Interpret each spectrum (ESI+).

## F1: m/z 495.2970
56.0503 (65, C3H6N+), 70.0658 (99, C4H8N+), 72.0815 (116, C4H10N+), 84.0814 (228, C5H10N+), 86.0969 (139, C5H12N+), 98.0969 (82, C6H12N+), 100.0761 (234, C5H10NO+), 112.1124 (265, C7H14N+), 116.0708 (65, C5H10NO2+), 129.1387 (68, C7H17N2+), 155.1176 (210, C8H15N2O+), 225.0909 (76, C15H13O2+), 253.0855 (64), 271.0969 (77, C16H15O4+), 452.2553 (83, C26H34N3O4+ loss of C2H5N), 466.2704 (203, C27H36N3O4+ loss of CH3N), 478.2721 (116, C28H36N3O4+ loss of NH3), 495.2972 (999, precursor)
What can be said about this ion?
Likely formula C28H38N4O4 ([M+H]+, ion C28H39N4O4+). Likely class: Macrolactams. Elutes at 149 s.
Possible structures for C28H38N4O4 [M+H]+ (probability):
O=C1CC2NCCCNCCCCN(CCCN1)C(=O)CCc1ccc(O)c(c1)Oc1ccc2cc1 (in silico), p=0.17
O=C1CC2NCCCNCCCCN(CCCN1)C(=O)C(Cc1ccc(O)cc1)c1cc2ccc1O (in silico), p=0.03
not listed, p=0.80

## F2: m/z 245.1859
55.0550 (77, C4H7+), 69.0707 (34), 70.0658 (96, C4H8N+), 72.0814 (999, C4H10N+), 84.0813 (128, C5H10N+), 86.0969 (600, C5H12N+), 104.0531 (49), 146.1174 (628, C7H16NO2+ loss of C5H9NO), 185.1663 (33), 217.1383 (35), 245.1864 (60, precursor)
Which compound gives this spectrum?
Likely formula C12H24N2O3 ([M+H]+, ion C12H25N2O3+). Likely class: Carboxylic acids and derivatives. Elutes at 162 s.

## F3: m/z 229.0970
70.0658 (151, C4H8N+), 72.0814 (39), 84.0813 (48), 86.0970 (139), 146.0599 (37), 183.0916 (934, C12H11N2+ loss of CH2O2), 184.0955 (68), 188.0699 (46), 201.1230 (56), 229.0970 (999, precursor)
What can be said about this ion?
Tentative composition C13H13N2O2+. Elutes at 134 s.
Possible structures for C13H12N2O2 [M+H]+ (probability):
CC1=NC(C(=O)O)Cc2c1[nH]c1ccccc21, p=0.32
not listed, p=0.68

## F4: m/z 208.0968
55.0550 (451, C4H7+), 59.0499 (98, C3H7O+), 80.0501 (241, C5H6N+), 83.0497 (190, C5H7O+), 84.0813 (47, C5H10N+), 94.0656 (83, C6H8N+), 101.0601 (652, C5H9O2+), 108.0447 (999, C6H6NO+), 120.0810 (500, C8H10N+ loss of C3H4O3), 122.0602 (384, C7H8NO+ loss of C4H6O2), 134.0965 (88, C9H12N+ loss of C2H2O3), 148.0755 (179, C9H10NO+ loss of C2H4O2), 149.0961 (46, C10H13O+ loss of CHNO2), 150.0913 (227, C9H12NO+ loss of C2H2O2), 162.0549 (40), 162.0912 (194, C10H12NO+ loss of CH2O2), 180.1018 (432, C10H14NO2+ loss of CO), 208.0968 (185, precursor)
Annotation?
Ion formula C11H14NO3+; adduct and structure open. Elutes at 153 s.

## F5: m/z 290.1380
55.0551 (130, C4H7+), 59.0500 (51, C3H7O+), 70.0659 (195, C4H8N+), 72.0814 (54, C4H10N+), 82.0660 (54, C5H8N+), 83.0497 (106, C5H7O+), 84.0450 (55, C4H6NO+), 84.0813 (361, C5H10N+), 86.0969 (105, C5H12N+), 101.0602 (237, C5H9O2+), 110.0718 (59), 116.0710 (71, C5H10NO2+), 120.0810 (97, C8H10N+), 130.0655 (72, C9H8N+), 130.0867 (58, C6H12NO2+), 166.0858 (50, C9H12NO2+), 190.0862 (647, C11H12NO2+), 290.1377 (999, precursor)
Best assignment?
Ion formula C16H20NO4+; adduct and structure open. Elutes at 150 s.

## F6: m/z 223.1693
67.0549 (125, C5H7+), 69.0705 (54, C5H9+), 81.0704 (478, C6H9+), 83.0863 (40), 84.0814 (82), 93.0703 (114, C7H9+), 95.0860 (999, C7H11+), 107.0858 (419, C8H11+), 109.1014 (403, C8H13+), 121.1014 (160, C9H13+), 123.1169 (262, C9H15+), 135.1169 (37), 163.1480 (344, C12H19+ loss of C2H4O2), 177.1639 (69, C13H21+ loss of CH2O2), 187.1481 (67, C14H19+ loss of 2 H2O), 205.0171 (65), 205.1587 (153, C14H21O+ loss of H2O), 223.1694 (324, precursor)
What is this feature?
Ion formula C14H23O2+; adduct and structure open. Elutes at 156 s.

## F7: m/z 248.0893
56.0503 (18, C3H6N+), 56.0881 (16), 62.0357 (16), 70.0298 (24, C3H4NO+), 70.0658 (107, C4H8N+), 72.0813 (43, C4H10N+), 84.0813 (132, C5H10N+), 86.0970 (53, C5H12N+), 94.0344 (20), 105.0699 (20, C8H9+), 120.0807 (49, C8H10N+), 137.0232 (22, C7H5O3+), 147.0920 (23), 154.0869 (21, C8H12NO2+ loss of C3H3NaO2), 175.8713 (19), 230.0796 (34, C11H13NNaO3+ loss of H2O), 248.0891 (999, precursor)
What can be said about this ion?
Ion formula C11H15NNaO4+; adduct and structure open. Another ion of the same compound would help confirm this. Elutes at 155 s.

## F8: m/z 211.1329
69.0705 (141, C5H9+ (*CC=CCC)), 81.0704 (74, C6H9+), 84.0813 (85), 91.0547 (122, C7H7+), 93.0703 (132, C7H9+), 105.0702 (150, C8H9+), 107.0858 (74, C8H11+), 109.0650 (121, C7H9O+), 119.0857 (69, C9H11+ loss of C3H8O3), 131.0854 (73, C10H11+ loss of C2H8O3), 133.1012 (999, C10H13+ loss of C2H6O3), 137.0599 (89, C8H9O2+ loss of C4H10O), 147.1168 (289, C11H15+ loss of CH2O2 + H2O), 151.1117 (695, C10H15O+ (*C1CCC(=O)C1CC=CCC)), 155.0703 (238, C8H11O3+ (*CC1C(=O)CCC1CC(=O)O)), 175.1116 (134, C12H15O+ loss of 2 H2O), 193.1223 (284, C12H17O2+ loss of H2O), 211.1316 (238, precursor)
Annotation?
[M+H]+ of Jasmonic acid (C12H18O3); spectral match. CCC=CCC1C(=O)CCC1CC(=O)O. Class: Lipids and lipid-like molecules / Fatty Acyls. Elutes at 163 s.

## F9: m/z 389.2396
60.0452 (45, C2H6NO+), 70.0658 (87, C4H8N+), 72.0814 (51, C4H10N+), 84.0814 (124, C5H10N+), 86.0969 (999, C5H12N+), 87.0557 (49, C3H7N2O+), 87.1006 (31), 120.0810 (44, C8H10N+), 130.0863 (37), 173.1283 (779, C8H17N2O2+), 174.1317 (35), 189.1232 (392, C8H17N2O3+), 201.1232 (339, C9H17N2O3+)
Identity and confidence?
Likely formula C17H32N4O6 ([M+H]+, ion C17H33N4O6+). Likely class: Polypeptides. Elutes at 153 s.
Possible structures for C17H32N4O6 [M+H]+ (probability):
CC(C)CC(NC(=O)C(N)CO)C(=O)NC(CC(C)C)C(=O)NCC(=O)O (in silico), p=0.12
CCC(C)C(NC(=O)C(N)CO)C(=O)NC(CC(C)C)C(=O)NCC(=O)O (in silico), p=0.03
not listed, p=0.85

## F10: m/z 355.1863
68.0501 (41, C4H6N+), 70.0658 (97, C4H8N+), 84.0814 (99, C5H10N+), 86.0970 (190, C5H12N+), 132.1021 (40, C6H14NO2+), 150.0915 (98, C9H12NO+), 160.0759 (40, C10H10NO+), 178.0861 (899, C10H12NO2+), 179.0897 (37), 180.1018 (38), 196.0965 (75, C10H14NO3+), 206.0811 (999, C11H12NO3+), 207.0854 (55), 224.0916 (865, C11H14NO4+), 225.0950 (42), 337.1756 (812, C17H25N2O5+ loss of H2O), 338.1792 (101), 355.1843 (183, precursor)
Best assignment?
Tentative composition C17H27N2O6+. Elutes at 164 s.

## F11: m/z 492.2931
70.0658 (595, C4H8N+), 72.0814 (167, C4H10N+), 84.0813 (310, C5H10N+), 86.0969 (883, C5H12N+), 110.0718 (94, C5H8N3+), 115.0869 (95, C5H11N2O+), 116.0707 (230, C5H10NO2+), 120.0813 (320, C8H10N+), 130.0865 (124, C6H12NO2+), 158.0927 (208, C6H12N3O2+), 175.1189 (448, C6H15N4O2+), 177.1022 (431, C10H13N2O+), 181.9294 (75), 205.0977 (150, C11H13N2O2+), 271.1761 (162), 278.1025 (77, C14H16NO5+), 326.2072 (75, C16H28N3O4+), 492.2930 (999, precursor)
Annotation?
Likely formula C23H37N7O5 ([M+H]+, ion C23H38N7O5+). Likely class: Polypeptides. Elutes at 143 s.
Possible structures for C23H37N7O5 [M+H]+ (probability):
CC(C)CC(NC(=O)C(Cc1ccccc1)NC(=O)CN)C(=O)NC(CCCN=C(N)N)C(=O)O, p=0.22
not listed, p=0.78

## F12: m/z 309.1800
55.0551 (68, C4H7+), 70.0657 (258, C4H8N+), 72.0814 (139, C4H10N+), 84.0449 (164, C4H6NO+), 84.0813 (609, C5H10N+), 86.0969 (518, C5H12N+), 101.0603 (75, C5H9O2+), 106.9907 (57), 116.0711 (118, C5H10NO2+), 120.0811 (264, C8H10N+), 129.1022 (175, C6H13N2O+), 130.0862 (169, C6H12NO2+), 162.0761 (121, C6H12NO4+), 165.0365 (65), 177.0547 (133, C10H9O3+), 263.1372 (67), 291.1707 (111, C16H23N2O3+ loss of H2O), 309.1799 (999, precursor)
Annotation?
Tentative composition C16H25N2O4+. Elutes at 132 s.

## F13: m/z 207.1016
67.0549 (73, C5H7+), 79.0548 (93, C6H7+), 84.0814 (74), 91.0548 (231, C7H7+), 105.0702 (350, C8H9+), 107.0495 (103, C7H7O+), 117.0698 (170, C9H9+ loss of C3H6O3), 119.0857 (848, C9H11+ loss of C3H4O3), 125.0599 (249, C7H9O2+ loss of C5H6O), 133.1012 (392, C10H13+ loss of C2H2O3), 143.0849 (218, C11H11+ loss of CH2O2 + H2O), 147.0803 (121, C10H11O+ loss of C2H4O2), 161.0959 (999, C11H13O+ loss of CH2O2), 162.0545 (87), 163.1118 (212, C11H15O+ loss of CO2), 179.1067 (299, C11H15O2+ loss of CO), 189.0911 (218, C12H13O2+ loss of H2O), 207.1005 (407, precursor)
What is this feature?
Ion formula C12H15O3+; adduct and structure open. Elutes at 164 s.

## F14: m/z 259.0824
70.0657 (16), 84.0816 (31), 86.0969 (25), 110.0719 (8), 120.0809 (20), 133.0320 (12), 156.0770 (8), 170.0714 (25, C10H8N3+ loss of C2H3NO3), 188.0819 (131, C10H10N3O+ loss of C2HNO2), 194.1181 (14), 195.1204 (9), 214.0614 (15, C11H8N3O2+ loss of CH3NO), 216.0776 (27, C11H10N3O2+ loss of HNCO), 232.0716 (137, C11H10N3O3+ loss of HCN), 232.0952 (8), 233.0744 (10), 234.0881 (9), 259.0824 (999, precursor)
Identity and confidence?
Likely formula C12H10N4O3 ([M+H]+, ion C12H11N4O3+). Likely class: Pteridines and derivatives. Elutes at 139 s.
Possible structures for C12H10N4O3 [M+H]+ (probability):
8-methoxy-7-methyl-1H-benzo[g]pteridine-2,4-dione, COc1cc2nc3[nH]c(=O)[nH]c(=O)c3nc2cc1C, p=0.09
11-hydroxylumichrome, Cc1cc2nc3[nH]c(=O)[nH]c(=O)c3nc2cc1CO, p=0.07
not listed, p=0.84

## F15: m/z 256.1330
55.0550 (171, C4H7+), 59.0499 (26), 70.0660 (31, C4H8N+), 83.0497 (84, C5H7O+), 84.0813 (70, C5H10N+), 86.0968 (29), 101.0601 (253, C5H9O2+), 140.0702 (54, C7H10NO2+), 156.0807 (724, C11H10N+), 157.0843 (56), 256.1330 (999, precursor)
Annotation?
Likely formula C16H18NO2 ([M]+, ion C16H18NO2+). Likely class: Pyridines and derivatives. Elutes at 145 s.
Possible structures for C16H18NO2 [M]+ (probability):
O=C(O)CCCC[n+]1ccc(-c2ccccc2)cc1 (in silico), p=0.18
O=C(O)CCCC[n+]1cccc(-c2ccccc2)c1 (in silico), p=0.03
not listed, p=0.79

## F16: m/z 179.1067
91.0547 (192, C7H7+ loss of C4H8O2), 105.0702 (54, C8H9+ loss of C3H6O2), 117.0701 (52, C9H9+ loss of C2H6O2), 119.0857 (999, C9H11+ loss of C2H4O2), 120.0890 (42), 133.1012 (276, C10H13+ loss of CH2O2), 137.0961 (127, C9H13O+ loss of C2H2O), 161.0960 (143, C11H13O+ loss of H2O), 179.1065 (215, precursor)
Annotation?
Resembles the [M+H-H2O]+ spectrum of 3-hydroxy-4,6-nonadienoic acid (CCC=CC=CC(O)CC(=O)O, m/z 153.0910); the precursor differs by +C2H2. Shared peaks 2, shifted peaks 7. That gives C11H15O2+. Most simply C2H2 more (two carbons and a double bond), position undetermined. Treat the relationship as a lead only. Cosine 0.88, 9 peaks. Co-elutes with F13, which gives this ion as a fragment: possibly formed in the source. Elutes at 163 s.

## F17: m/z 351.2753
58.0659 (41, C3H8N+), 70.0657 (128, C4H8N+), 72.0815 (145, C4H10N+), 84.0813 (350, C5H10N+), 86.0969 (221, C5H12N+), 112.1123 (771, C7H14N+), 116.0706 (39, C5H10NO2+), 120.0810 (53, C8H10N+), 129.1387 (515, C7H17N2+), 130.0864 (51, C6H12NO2+), 133.0319 (165), 192.1017 (35, C11H14NO2+), 203.2229 (43, C10H27N4+), 206.1175 (430, C12H16NO2+), 219.1124 (211), 223.0897 (43), 277.1905 (225), 351.2751 (999, precursor)
Identity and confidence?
Likely formula C19H34N4O2 ([M+H]+, ion C19H35N4O2+). Elutes at 155 s.
Possible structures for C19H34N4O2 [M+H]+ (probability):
NCCCNCCCCNCCCNC(=O)CCc1ccc(O)cc1, p=0.42
NCCCNCCCCNCCCNC(=O)CCc1ccccc1O, p=0.04
not listed, p=0.54

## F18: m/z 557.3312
70.0658 (687, C4H8N+), 72.0814 (209, C4H10N+), 74.0603 (64, C3H8NO+), 84.0812 (176, C5H10N+), 86.0970 (166, C5H12N+), 116.0706 (96, C5H10NO2+), 117.0900 (59), 143.1175 (352, C7H15N2O+), 171.1126 (479, C8H15N2O2+), 173.0925 (117, C7H13N2O3+), 181.0976 (68, C9H13N2O2+), 213.1239 (135, C10H17N2O3+), 215.1387 (999, C10H19N2O3+), 242.1493 (116, C9H18N6O2+•), 298.1761 (76, C14H24N3O4+), 316.1867 (61, C14H26N3O5+), 343.1987 (144, C15H27N4O5+), 369.2117 (59)
What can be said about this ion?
Likely formula C25H44N6O8 ([M+H]+, ion C25H45N6O8+). Elutes at 136 s.

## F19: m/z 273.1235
69.0705 (45, C5H9+), 70.0658 (117, C4H8N+), 72.0813 (43, C4H10N+), 82.0656 (30), 84.0813 (163, C5H10N+), 86.0969 (132, C5H12N+), 116.0709 (48, C5H10NO2+), 202.0613 (353), 209.1070 (532, C14H13N2+ loss of CH2O2 + H2O), 227.1172 (71), 228.0403 (39), 246.0508 (327), 248.0673 (61), 255.1125 (999, C15H15N2O2+ loss of H2O), 256.1154 (56), 273.1232 (523, precursor)
Identity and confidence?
Ion formula C15H17N2O3+; adduct and structure open. Elutes at 142 s.

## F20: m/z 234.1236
56.0503 (44, C3H6N+), 58.9543 (39), 70.0657 (124, C4H8N+), 72.0815 (154, C4H10N+), 74.0604 (83, C3H8NO+), 84.0813 (282, C5H10N+), 86.0969 (256, C5H12N+), 110.0718 (94, C5H8N3+), 120.0810 (174, C8H10N+), 136.0754 (97, C8H10NO+ loss of C4H6N2O), 146.0601 (146, C9H8NO+ loss of C3H8N2O), 192.0649 (78), 198.1035 (76, C12H12N3+ loss of 2 H2O), 216.1132 (518, C12H14N3O+ loss of H2O), 234.1244 (999, precursor)
Which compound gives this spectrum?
Tentative composition C12H16N3O2+. Elutes at 136 s.

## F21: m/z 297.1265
70.0659 (120, C4H8N+), 72.0815 (70, C4H10N+), 74.0607 (33), 84.0813 (239, C5H10N+), 86.0971 (110, C5H12N+), 110.0714 (40), 120.0809 (999, C8H10N+), 129.1025 (31), 130.0863 (52, C6H12NO2+), 133.0320 (89, C5H9O2S+), 150.0582 (91, C5H12NO2S+), 165.1027 (39), 297.1274 (99, precursor)
What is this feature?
[M+H]+ of C14H20N2O3S: H-Phe-Met-OH, CSCCC(NC(=O)C(N)Cc1ccccc1)C(=O)O, or an isomer much like it. Likely class: Carboxylic acids and derivatives. Elutes at 131 s.
Possible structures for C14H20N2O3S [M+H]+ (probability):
H-Phe-Met-OH, CSCCC(NC(=O)C(N)Cc1ccccc1)C(=O)O, p=0.92
not listed, p=0.08

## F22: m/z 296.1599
56.0502 (56, C3H6N+), 70.0658 (258, C4H8N+), 72.0814 (250, C4H10N+), 84.0813 (463, C5H10N+), 86.0600 (45, C4H8NO+), 86.0968 (258, C5H12N+), 104.0641 (45), 120.0808 (112, C8H10N+), 129.1021 (76, C6H13N2O+), 130.0863 (98, C6H12NO2+), 134.0966 (167, C9H12N+), 136.0756 (125, C8H10NO+), 162.1029 (186, C9H12N3+), 163.0855 (56), 182.1236 (48), 195.1111 (54), 197.1282 (124, C10H17N2O2+ loss of C4H5NO2), 296.1608 (999, precursor)
What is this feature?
Ion formula C14H22N3O4+; adduct and structure open. Elutes at 136 s.
Possible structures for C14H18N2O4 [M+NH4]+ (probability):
tyrosyl-proline, NC(Cc1ccc(O)cc1)C(=O)N1CCCC1C(=O)O, p=0.15
prolyltyrosine, O=C(O)C(Cc1ccc(O)cc1)NC(=O)C1CCCN1, p=0.05
not listed, p=0.80

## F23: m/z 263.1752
55.0550 (54, C4H7+), 56.0501 (36, C3H6N+), 70.0658 (213, C4H8N+), 72.0814 (44, C4H10N+), 74.0607 (19, C3H8NO+), 84.0813 (118, C5H10N+), 86.0968 (80, C5H12N+), 101.0601 (55, C5H9O2+), 104.0530 (56), 110.0716 (19), 116.0709 (138, C5H10NO2+), 120.0809 (122, C8H10N+), 130.0863 (21, C6H12NO2+), 132.1018 (24, C6H14NO2+), 163.0861 (32, C9H11N2O+), 163.1230 (312, C10H15N2+), 245.1220 (18), 263.1751 (999, precursor)
Best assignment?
Ion formula C15H23N2O2+; adduct and structure open. Elutes at 146 s.
Possible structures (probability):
CN1CCCC1c1ccc[n+](CCCCC(=O)O)c1 as [M]+ (in silico), p=0.10
5-hydroxy-1-(4-phenylpiperazin-1-yl)pentan-1-one, O=C(CCCCO)N1CCN(c2ccccc2)CC1 as [M+H]+, p=0.05
O=C(CCCCO)N1CCCCC1c1cccnc1 as [M+H]+ (in silico), p=0.03
not listed, p=0.82

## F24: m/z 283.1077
84.0813 (64), 86.0969 (32), 96.0449 (91, C5H6NO+), 118.0652 (58, C8H8N+), 144.0808 (109, C10H10N+), 146.0600 (592, C9H8NO+), 188.0706 (999, C11H10NO2+ loss of C5H5NO), 189.0734 (66), 283.1083 (48, precursor)
Best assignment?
Ion formula C16H15N2O3+; adduct and structure open. Elutes at 132 s.
Possible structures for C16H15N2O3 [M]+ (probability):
O=C(O)C(Cc1c[nH]c2ccccc12)[n+]1cccc(O)c1 (in silico), p=0.23
not listed, p=0.77

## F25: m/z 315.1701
70.0658 (115, C4H8N+), 72.0813 (59, C4H10N+), 84.0813 (904, C5H10N+), 86.0969 (516, C5H12N+), 120.0810 (48, C8H10N+), 130.0863 (200, C6H12NO2+), 157.1334 (192, C8H17N2O+), 158.0960 (90, C11H12N+), 168.0810 (122, C12H10N+), 185.1285 (108, C9H17N2O2+), 186.0912 (396, C12H12NO+), 224.1433 (289, C16H18N+ loss of C2H5NO3), 234.1282 (83, C17H16N+ loss of CH7NO3), 251.1549 (97, C17H19N2+ loss of CH2O2 + H2O), 252.1378 (528), 270.1488 (197, C17H20NO2+ loss of CH3NO), 297.1595 (54, C18H21N2O2+ loss of H2O), 315.1698 (999, precursor)
What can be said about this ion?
Ion formula C18H23N2O3+; adduct and structure open. Elutes at 163 s.

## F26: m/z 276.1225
55.0550 (208, C4H7+), 70.0658 (91, C4H8N+), 83.0496 (99, C5H7O+), 84.0812 (95, C5H10N+), 86.0970 (50, C5H12N+), 101.0601 (256, C5H9O2+), 120.0809 (44, C8H10N+), 129.1022 (29), 138.0550 (40, C7H8NO2+), 176.0705 (823, C10H10NO2+), 177.0734 (39), 227.1393 (28), 259.1447 (32), 276.1225 (999, precursor)
What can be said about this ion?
Ion formula C15H18NO4+; adduct and structure open. Elutes at 138 s.

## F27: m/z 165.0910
91.0547 (258, C7H7+ loss of C3H6O2), 119.0857 (999, C9H11+ loss of CH2O2), 120.0809 (160), 120.0892 (41), 137.0961 (235, C9H13O+ loss of CO), 147.0805 (55, C10H11O+ loss of H2O), 165.0906 (73, precursor)
Best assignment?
Formula only (level 4): ion C10H13O2+; adduct uncertain. Elutes at 164 s.

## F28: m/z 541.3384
84.0813 (79, C5H10N+), 98.0968 (73, C6H12N+), 112.1123 (317, C7H14N+), 129.1387 (306, C7H17N2+), 151.0753 (94, C9H11O2+), 155.1177 (75, C8H15N2O+), 191.0702 (999, C11H11O3+), 192.0736 (50), 206.1177 (55, C12H16NO2+), 247.1439 (60, C14H19N2O2+), 248.1278 (199, C14H18NO3+), 277.1910 (41, C16H25N2O2+), 303.1699 (49, C17H23N2O3+), 319.2019 (69, C18H27N2O3+), 360.2285 (41, C20H30N3O3+), 362.2434 (72, C20H32N3O3+), 377.2548 (131, C20H33N4O3+), 541.3384 (545, precursor)
Identity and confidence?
Likely formula C30H44N4O5 ([M+H]+, ion C30H45N4O5+). Elutes at 155 s.

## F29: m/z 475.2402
70.0658 (332, C4H8N+), 72.0814 (752, C4H10N+), 84.0449 (156, C4H6NO+), 84.0813 (273, C5H10N+), 86.0969 (999, C5H12N+), 88.0399 (86, C3H6NO2+), 110.0714 (112, C5H8N3+), 116.0705 (139, C5H10NO2+), 129.1021 (161, C6H13N2O+), 130.0860 (100, C6H12NO2+), 132.1014 (84, C6H14NO2+), 147.1126 (105, C6H15N2O2+), 183.1125 (87, C9H15N2O2+), 199.0711 (114, C8H11N2O4+), 201.1234 (88, C9H17N2O3+), 215.1386 (83, C10H19N2O3+), 227.0659 (101, C9H11N2O5+), 245.0760 (206)
Annotation?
Likely formula C20H34N4O9 ([M+H]+, ion C20H35N4O9+). Likely class: Polypeptides. Elutes at 146 s.

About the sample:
Source: Rattus norvegicus
MS platform: Q Exactive
Preparation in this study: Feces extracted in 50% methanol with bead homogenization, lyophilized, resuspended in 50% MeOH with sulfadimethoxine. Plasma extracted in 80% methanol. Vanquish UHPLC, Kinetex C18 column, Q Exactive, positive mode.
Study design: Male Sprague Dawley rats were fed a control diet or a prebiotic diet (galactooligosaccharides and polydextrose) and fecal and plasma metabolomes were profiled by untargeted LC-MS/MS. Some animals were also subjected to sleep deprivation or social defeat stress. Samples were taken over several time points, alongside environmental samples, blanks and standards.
This injection: method: C18 reverse phase, positive mode, Q Exactive; latitude and longitude as deposited: 42.06 N, 87.67 W; treatment: prebiotic diet (GOS and polydextrose); time: time point 1; strain: Sprague Dawley; material: feces; extract: methanol-water methanol-water (1:1)
Project: ONR Primary - Stool and Plasma
Accession: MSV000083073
